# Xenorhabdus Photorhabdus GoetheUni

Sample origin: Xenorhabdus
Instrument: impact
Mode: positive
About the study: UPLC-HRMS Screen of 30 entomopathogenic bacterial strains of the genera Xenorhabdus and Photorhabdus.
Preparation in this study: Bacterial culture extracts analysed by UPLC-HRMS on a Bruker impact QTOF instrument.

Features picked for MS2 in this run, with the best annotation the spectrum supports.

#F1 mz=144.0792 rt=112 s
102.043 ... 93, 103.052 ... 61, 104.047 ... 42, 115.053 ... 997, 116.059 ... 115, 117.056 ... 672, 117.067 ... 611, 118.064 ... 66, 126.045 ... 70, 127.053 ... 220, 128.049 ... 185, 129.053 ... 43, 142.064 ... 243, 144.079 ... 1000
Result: Composition C10H10N+; not identified further. Class: Indoles and derivatives.
Peaks: 103.052 = C8H7+; 104.047 = C7H6N+; 115.053 = C9H7+; 117.067 = C9H9+; 118.064 = C8H8N+; 127.053 = C10H7+; 128.049 = C9H6N+; 144.079 = C10H10N+ (precursor)

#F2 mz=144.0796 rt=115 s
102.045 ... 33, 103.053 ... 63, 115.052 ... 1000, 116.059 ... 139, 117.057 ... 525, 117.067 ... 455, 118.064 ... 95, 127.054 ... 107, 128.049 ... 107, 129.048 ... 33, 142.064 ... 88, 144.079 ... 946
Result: Composition C10H10N+; not identified further. Class: Indoles and derivatives.
Peaks: 103.053 = C8H7+; 115.052 = C9H7+; 118.064 = C8H8N+; 127.054 = C10H7+; 128.049 = C9H6N+; 144.079 = C10H10N+ (precursor)

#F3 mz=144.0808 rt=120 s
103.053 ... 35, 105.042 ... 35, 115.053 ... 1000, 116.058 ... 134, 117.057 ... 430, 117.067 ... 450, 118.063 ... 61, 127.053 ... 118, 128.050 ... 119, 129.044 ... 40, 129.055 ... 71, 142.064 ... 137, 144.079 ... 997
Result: Composition C10H10N+; not identified further. Class: Indoles and derivatives.
Peaks: 115.053 = C9H7+; 117.067 = C9H9+; 118.063 = C8H8N+; 127.053 = C10H7+; 144.079 = C10H10N+ (precursor)

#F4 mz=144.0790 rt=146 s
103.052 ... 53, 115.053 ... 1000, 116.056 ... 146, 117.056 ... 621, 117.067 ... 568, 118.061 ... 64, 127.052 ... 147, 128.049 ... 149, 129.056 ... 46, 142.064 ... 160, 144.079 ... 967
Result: Composition C10H10N+; not identified further. Class: Indoles and derivatives.
Peaks: 103.052 = C8H7+; 115.053 = C9H7+; 117.067 = C9H9+; 127.052 = C10H7+; 128.049 = C9H6N+; 144.079 = C10H10N+ (precursor)

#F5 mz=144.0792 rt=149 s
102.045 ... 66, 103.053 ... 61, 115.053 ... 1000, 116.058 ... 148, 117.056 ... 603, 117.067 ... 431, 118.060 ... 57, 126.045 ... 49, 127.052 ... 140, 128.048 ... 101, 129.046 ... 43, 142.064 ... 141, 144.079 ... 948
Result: Composition C10H10N+; not identified further. Class: Indoles and derivatives.
Peaks: 103.053 = C8H7+; 115.053 = C9H7+; 127.052 = C10H7+; 128.048 = C9H6N+; 144.079 = C10H10N+ (precursor)

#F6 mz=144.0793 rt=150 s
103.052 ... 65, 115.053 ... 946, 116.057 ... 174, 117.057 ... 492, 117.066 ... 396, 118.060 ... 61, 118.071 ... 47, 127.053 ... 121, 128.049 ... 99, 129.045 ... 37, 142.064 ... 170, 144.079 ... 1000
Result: Composition C10H10N+; not identified further. Class: Indoles and derivatives.
Peaks: 103.052 = C8H7+; 115.053 = C9H7+; 127.053 = C10H7+; 128.049 = C9H6N+; 144.079 = C10H10N+ (precursor)

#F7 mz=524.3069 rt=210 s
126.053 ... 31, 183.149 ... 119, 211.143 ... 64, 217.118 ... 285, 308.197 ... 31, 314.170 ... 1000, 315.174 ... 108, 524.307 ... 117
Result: C25H42N5O7+; most likely C25H41N5O7 as [M+H]+. No structure assigned. Class: Polypeptides.
Chance of each structure for C25H41N5O7 [M+H]+: CCC(C)C(NC(=O)C1CCCN1)C(=O)N1CCCC1C(=O)N1CCCC1C(=O)NC(C(=O)O)C(C)O (in silico): 16%; CC(C)CC(NC(=O)C1CCCN1)C(=O)N1CCCC1C(=O)N1CCCC1C(=O)NC(C(=O)O)C(C)O (in silico): 8%; none of these: 76%
Peaks: 183.149 = C10H19N2O+; 211.143 = C11H19N2O2+; 524.307 = C25H42N5O7+ (precursor)

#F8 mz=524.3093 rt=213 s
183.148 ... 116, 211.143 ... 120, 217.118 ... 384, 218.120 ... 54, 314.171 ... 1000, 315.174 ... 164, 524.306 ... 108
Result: C25H42N5O7+; most likely C25H41N5O7 as [M+H]+. No structure assigned. Class: Polypeptides.
Chance of each structure for C25H41N5O7 [M+H]+: CCC(C)C(NC(=O)C1CCCN1)C(=O)N1CCCC1C(=O)N1CCCC1C(=O)NC(C(=O)O)C(C)O (in silico): 16%; CC(C)CC(NC(=O)C1CCCN1)C(=O)N1CCCC1C(=O)N1CCCC1C(=O)NC(C(=O)O)C(C)O (in silico): 8%; none of these: 76%
Peaks: 183.148 = C10H19N2O+; 211.143 = C11H19N2O2+; 524.306 = C25H42N5O7+ (precursor)

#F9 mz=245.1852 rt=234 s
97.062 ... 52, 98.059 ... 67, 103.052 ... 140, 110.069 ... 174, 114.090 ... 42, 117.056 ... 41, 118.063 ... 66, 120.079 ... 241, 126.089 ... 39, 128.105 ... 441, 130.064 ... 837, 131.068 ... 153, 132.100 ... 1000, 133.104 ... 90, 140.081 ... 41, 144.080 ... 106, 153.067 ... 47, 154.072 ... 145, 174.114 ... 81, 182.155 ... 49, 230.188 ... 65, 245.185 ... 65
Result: C12H25N2O3+; most likely C12H24N2O3 as [M+H]+. No structure assigned.
Peaks: 97.062 = C6H9O+; 98.059 = C5H8NO+; 103.052 = C8H7+; 114.090 = C6H12NO+; 118.063 = C8H8N+; 120.079 = C8H10N+; 128.105 = C7H14NO+; 130.064 = C9H8N+; 132.100 = C6H14NO2+; 245.185 = C12H25N2O3+ (precursor)

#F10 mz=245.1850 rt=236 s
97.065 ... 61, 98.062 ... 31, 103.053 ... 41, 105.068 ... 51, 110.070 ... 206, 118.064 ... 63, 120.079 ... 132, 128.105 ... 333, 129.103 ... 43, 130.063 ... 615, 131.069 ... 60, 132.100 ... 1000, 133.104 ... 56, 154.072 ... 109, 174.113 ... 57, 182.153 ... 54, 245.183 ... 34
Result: C12H25N2O3+; most likely C12H24N2O3 as [M+H]+. No structure assigned.
Peaks: 97.065 = C6H9O+; 103.053 = C8H7+; 105.068 = C8H9+; 118.064 = C8H8N+; 120.079 = C8H10N+; 128.105 = C7H14NO+; 130.063 = C9H8N+; 132.100 = C6H14NO2+; 182.153 = C11H20NO+; 245.183 = C12H25N2O3+ (precursor)

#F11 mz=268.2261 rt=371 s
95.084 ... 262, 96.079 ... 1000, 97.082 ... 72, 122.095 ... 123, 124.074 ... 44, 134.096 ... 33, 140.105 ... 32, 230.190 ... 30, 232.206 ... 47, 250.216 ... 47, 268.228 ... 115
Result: Composition C16H30NO2+; not identified further.
Peaks: 95.084 = C7H11+; 96.079 = C6H10N+; 122.095 = C8H12N+; 124.074 = C7H10NO+; 232.206 = C16H26N+; 250.216 = C16H28NO+; 268.228 = C16H30NO2+ (precursor)

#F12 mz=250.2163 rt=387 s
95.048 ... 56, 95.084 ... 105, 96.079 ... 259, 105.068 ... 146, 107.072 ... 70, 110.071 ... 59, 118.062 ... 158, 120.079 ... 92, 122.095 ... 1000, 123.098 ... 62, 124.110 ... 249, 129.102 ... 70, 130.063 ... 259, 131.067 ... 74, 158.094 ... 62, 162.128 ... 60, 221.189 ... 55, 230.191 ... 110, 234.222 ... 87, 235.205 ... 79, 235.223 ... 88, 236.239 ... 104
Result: Ion formula probably C16H28NO+.
Peaks: 95.048 = C6H7O+; 95.084 = C7H11+; 96.079 = C6H10N+; 105.068 = C8H9+; 118.062 = C8H8N+; 120.079 = C8H10N+; 122.095 = C8H12N+; 124.110 = C8H14N+; 221.189 = C15H25O+

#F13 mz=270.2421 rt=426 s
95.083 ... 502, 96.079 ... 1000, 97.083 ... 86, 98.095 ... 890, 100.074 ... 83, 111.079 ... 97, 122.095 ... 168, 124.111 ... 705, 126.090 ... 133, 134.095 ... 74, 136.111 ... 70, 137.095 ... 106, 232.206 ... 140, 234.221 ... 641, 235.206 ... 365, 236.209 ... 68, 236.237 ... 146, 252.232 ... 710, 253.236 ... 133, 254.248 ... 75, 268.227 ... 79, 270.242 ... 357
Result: Composition C16H32NO2+; not identified further.
Peaks: 95.083 = C7H11+; 96.079 = C6H10N+; 98.095 = C6H12N+; 100.074 = C5H10NO+; 111.079 = C7H11O+; 122.095 = C8H12N+; 124.111 = C8H14N+; 126.090 = C7H12NO+; 134.095 = C9H12N+; 136.111 = C9H14N+; 137.095 = C9H13O+; 234.221 = C16H28N+; 235.206 = C16H27O+; 252.232 = C16H30NO+; 270.242 = C16H32NO2+ (precursor)

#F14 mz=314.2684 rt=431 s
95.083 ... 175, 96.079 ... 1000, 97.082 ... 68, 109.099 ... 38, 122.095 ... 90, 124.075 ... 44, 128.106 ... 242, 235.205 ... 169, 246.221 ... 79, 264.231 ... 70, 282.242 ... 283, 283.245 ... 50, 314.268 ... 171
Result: C18H36NO3+; most likely C18H35NO3 as [M+H]+. No structure assigned.
Peaks: 95.083 = C7H11+; 96.079 = C6H10N+; 122.095 = C8H12N+; 124.075 = C7H10NO+; 128.106 = C7H14NO+; 235.205 = C16H27O+; 246.221 = C17H28N+; 264.231 = C17H30NO+; 282.242 = C17H32NO2+; 314.268 = C18H36NO3+ (precursor)

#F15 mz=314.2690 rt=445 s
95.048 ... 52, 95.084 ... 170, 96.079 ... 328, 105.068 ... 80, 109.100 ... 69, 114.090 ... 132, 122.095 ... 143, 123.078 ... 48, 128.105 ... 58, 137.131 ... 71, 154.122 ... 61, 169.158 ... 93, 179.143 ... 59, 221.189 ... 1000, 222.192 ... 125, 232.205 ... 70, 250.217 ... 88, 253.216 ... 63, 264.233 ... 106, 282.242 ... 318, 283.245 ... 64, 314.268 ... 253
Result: C18H36NO3+; most likely C18H35NO3 as [M+H]+. No structure assigned.
Peaks: 95.048 = C6H7O+; 95.084 = C7H11+; 96.079 = C6H10N+; 105.068 = C8H9+; 109.100 = C8H13+; 114.090 = C6H12NO+; 122.095 = C8H12N+; 123.078 = C8H11O+; 128.105 = C7H14NO+; 137.131 = C10H17+; 154.122 = C9H16NO+; 169.158 = C11H21O+; 221.189 = C15H25O+; 232.205 = C16H26N+; 250.217 = C16H28NO+; 253.216 = C16H29O2+; 264.233 = C17H30NO+; 282.242 = C17H32NO2+; 314.268 = C18H36NO3+ (precursor)

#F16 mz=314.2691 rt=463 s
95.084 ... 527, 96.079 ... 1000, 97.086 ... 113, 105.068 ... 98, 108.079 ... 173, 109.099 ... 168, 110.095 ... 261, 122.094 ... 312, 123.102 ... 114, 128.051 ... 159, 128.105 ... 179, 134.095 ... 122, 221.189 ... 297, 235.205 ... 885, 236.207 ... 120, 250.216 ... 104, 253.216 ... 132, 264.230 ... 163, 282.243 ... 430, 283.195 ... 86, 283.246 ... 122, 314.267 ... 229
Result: C18H36NO3+; most likely C18H35NO3 as [M+H]+. No structure assigned.
Peaks: 95.084 = C7H11+; 96.079 = C6H10N+; 105.068 = C8H9+; 108.079 = C7H10N+; 109.099 = C8H13+; 110.095 = C7H12N+; 122.094 = C8H12N+; 128.105 = C7H14NO+; 134.095 = C9H12N+; 221.189 = C15H25O+; 235.205 = C16H27O+; 250.216 = C16H28NO+; 253.216 = C16H29O2+; 264.230 = C17H30NO+; 282.243 = C17H32NO2+; 314.267 = C18H36NO3+ (precursor)
